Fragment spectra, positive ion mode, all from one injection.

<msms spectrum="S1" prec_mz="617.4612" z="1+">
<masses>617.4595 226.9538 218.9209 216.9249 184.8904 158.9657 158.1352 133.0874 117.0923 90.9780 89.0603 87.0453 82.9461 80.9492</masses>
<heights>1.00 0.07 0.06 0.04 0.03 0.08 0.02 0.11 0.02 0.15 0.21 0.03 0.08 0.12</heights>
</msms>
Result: No annotation. It comes off at 7.8 min.

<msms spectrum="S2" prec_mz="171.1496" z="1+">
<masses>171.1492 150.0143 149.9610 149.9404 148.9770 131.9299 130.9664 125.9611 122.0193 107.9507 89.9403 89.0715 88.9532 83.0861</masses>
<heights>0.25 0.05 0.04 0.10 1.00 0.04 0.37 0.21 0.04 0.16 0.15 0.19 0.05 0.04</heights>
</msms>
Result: No confident match or formula. It comes off at 8.1 min.

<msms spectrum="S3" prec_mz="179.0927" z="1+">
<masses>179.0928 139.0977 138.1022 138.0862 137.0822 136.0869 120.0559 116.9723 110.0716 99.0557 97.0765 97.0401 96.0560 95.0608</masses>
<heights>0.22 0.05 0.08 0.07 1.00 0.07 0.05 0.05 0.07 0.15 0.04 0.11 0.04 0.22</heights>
<ion>"C8H11N4O+ precursor" "" "" "" "C6H9N4+ (C2H2O lost)" "C7H10N3+ (HNCO lost)" "C6H6N3+ (C2H5NO lost)" "" "C5H8N3+ (C3H3NO lost)" "C4H7N2O+ (C4H4N2 lost)" "C5H9N2+ (C3H2N2O lost)" "C4H5N2O+ (C4H6N2 lost)" "C4H6N3+ (C4H5NO lost)" "C5H7N2+ (C3H4N2O lost)"</ion>
</msms>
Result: The ion is C8H11N4O+. Estimated probability 0.96. It comes off at 7.5 min.

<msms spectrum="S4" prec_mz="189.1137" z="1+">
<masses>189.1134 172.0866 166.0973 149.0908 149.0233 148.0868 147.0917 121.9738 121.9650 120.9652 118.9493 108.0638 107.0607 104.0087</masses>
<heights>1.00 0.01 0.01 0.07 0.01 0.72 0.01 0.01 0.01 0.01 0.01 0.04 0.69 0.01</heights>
<ion>"C10H13N4+ precursor" "" "" "" "" "C8H10N3+ (C2H3N lost)" "" "" "" "" "" "" "C6H7N2+ (C4H6N2 lost)" ""</ion>
</msms>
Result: The ion is C10H13N4+. Estimated probability 0.99. It comes off at 7.8 min.

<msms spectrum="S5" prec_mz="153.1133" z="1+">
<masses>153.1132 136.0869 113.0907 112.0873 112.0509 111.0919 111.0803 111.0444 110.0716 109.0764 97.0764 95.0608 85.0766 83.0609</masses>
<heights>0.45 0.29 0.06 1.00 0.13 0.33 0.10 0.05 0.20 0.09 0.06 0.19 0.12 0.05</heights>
<ion>"C7H13N4+ precursor" "C7H10N3+ (NH3 lost)" "" "C5H10N3+ (C2H3N lost)" "" "C6H11N2+ (CH2N2 lost)" "" "" "C5H8N3+ (C2H5N lost)" "C6H9N2+ (CH4N2 lost)" "C5H9N2+ (C2H4N2 lost)" "C5H7N2+ (C2H6N2 lost)" "C4H9N2+ (C3H4N2 lost)" "C4H7N2+ (C3H6N2 lost)"</ion>
</msms>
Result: The ion is C7H13N4+. Estimated probability 1.00. It comes off at 7.7 min.

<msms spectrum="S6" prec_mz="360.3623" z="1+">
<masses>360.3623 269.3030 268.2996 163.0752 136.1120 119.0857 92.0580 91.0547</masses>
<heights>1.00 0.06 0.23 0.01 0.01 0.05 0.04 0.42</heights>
<ion>"C25H46N+ precursor" "" "C18H38N+ (C7H8 lost)" "" "" "C9H11+" "" "C7H7+"</ion>
</msms>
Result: The ion is C25H46N+. Likely class: Benzene and substituted derivatives. Estimated probability 1.00. It comes off at 7.7 min.

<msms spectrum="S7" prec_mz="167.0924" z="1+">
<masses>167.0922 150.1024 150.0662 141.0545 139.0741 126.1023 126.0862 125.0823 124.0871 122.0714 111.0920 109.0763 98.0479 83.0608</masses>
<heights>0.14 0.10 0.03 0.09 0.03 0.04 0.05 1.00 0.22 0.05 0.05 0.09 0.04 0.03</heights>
<ion>"C7H11N4O+ precursor" "" "" "" "" "" "" "C5H9N4+ (C2H2O lost)" "C6H10N3+ (HNCO lost)" "C6H8N3+ (CH3NO lost)" "C6H11N2+ (CN2O lost)" "C6H9N2+ (CH2N2O lost)" "" ""</ion>
</msms>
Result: Ion C7H11N4O+, likely [M+H]+ of C7H10N4O; structure open. Likely class: Organonitrogen compounds. Estimated probability 0.93. It comes off at 7.4 min.
Possible structures for C7H10N4O [M+H]+ (probability): CC(=O)Nc1nc(C)nc(C)n1 (in silico) 6% | CC(=O)Nc1nnc(C)c(C)n1 (in silico) 5% | N-[6-(methylamino)pyrimidin-4-yl]acetamide, CNc1cc(NC(C)=O)ncn1 4% | other 85%

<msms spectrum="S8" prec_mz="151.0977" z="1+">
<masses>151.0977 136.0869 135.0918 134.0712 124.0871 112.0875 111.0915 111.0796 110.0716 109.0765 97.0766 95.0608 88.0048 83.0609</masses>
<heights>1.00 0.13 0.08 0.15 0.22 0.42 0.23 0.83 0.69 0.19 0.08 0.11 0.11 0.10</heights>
<ion>"C7H11N4+ precursor" "" "" "C7H8N3+ (NH3 lost)" "C6H10N3+ (HCN lost)" "C5H10N3+ (C2HN lost)" "C6H11N2+ (CN2 lost)" "" "C5H8N3+ (C2H3N lost)" "C6H9N2+ (CH2N2 lost)" "C5H9N2+ (C2H2N2 lost)" "C5H7N2+ (C2H4N2 lost)" "" "C4H7N2+ (C3H4N2 lost)"</ion>
</msms>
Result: The ion is C7H11N4+. Estimated probability 0.99. It comes off at 7.7 min.

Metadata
Listed for the study as a whole: Homo sapiens, environmental samples
Acquired on: Orbitrap (Q-Exactive)
Study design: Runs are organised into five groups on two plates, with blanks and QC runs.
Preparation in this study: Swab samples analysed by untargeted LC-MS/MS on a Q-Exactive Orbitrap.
This injection: material: swab
